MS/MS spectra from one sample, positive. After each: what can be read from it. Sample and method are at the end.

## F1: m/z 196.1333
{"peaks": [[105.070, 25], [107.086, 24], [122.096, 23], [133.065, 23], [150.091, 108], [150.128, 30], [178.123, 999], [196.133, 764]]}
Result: The ion is C11H18NO2+. (p = 1.00). RT 364 s.
Peak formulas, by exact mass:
- 150.091: C9H12NO+ (loss of C2H6O)
- 178.123: C11H16NO+ (loss of H2O)
- 196.133: C11H18NO2+ precursor

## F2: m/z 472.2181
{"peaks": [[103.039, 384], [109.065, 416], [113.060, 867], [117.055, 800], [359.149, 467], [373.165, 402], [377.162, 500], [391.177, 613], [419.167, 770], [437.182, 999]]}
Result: The ion is C22H34NO10+. (p = 0.99). RT 364 s.
Peak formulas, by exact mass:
- 103.039: C4H7O3+
- 109.065: C7H9O+
- 113.060: C6H9O2+
- 117.055: C5H9O3+
- 359.149: C20H23O6+ (loss of C2H11NO4)
- 373.165: C21H25O6+ (loss of CH9NO4)
- 437.182: C22H29O9+ (loss of H2O + NH3)

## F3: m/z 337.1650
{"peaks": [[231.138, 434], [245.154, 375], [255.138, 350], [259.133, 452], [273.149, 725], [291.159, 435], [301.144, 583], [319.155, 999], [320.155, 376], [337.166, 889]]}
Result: The ion is C18H25O6+. (p = 1.00). RT 365 s.
Peak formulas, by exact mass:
- 231.138: C15H19O2+ (loss of C3H6O4)
- 245.154: C16H21O2+ (loss of C2H4O4)
- 255.138: C17H19O2+ (loss of CH6O4)
- 259.133: C16H19O3+ (loss of C2H6O3)
- 273.149: C17H21O3+ (loss of CH2O2 + H2O)
- 291.159: C17H23O4+ (loss of CH2O2)
- 301.144: C18H21O4+ (loss of 2 H2O)
- 319.155: C18H23O5+ (loss of H2O)
- 337.166: C18H25O6+ precursor

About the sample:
Source given for the study: Ocean Environmental Samples
Instrument: Q Exactive
This injection: method: Q Exactive
Study: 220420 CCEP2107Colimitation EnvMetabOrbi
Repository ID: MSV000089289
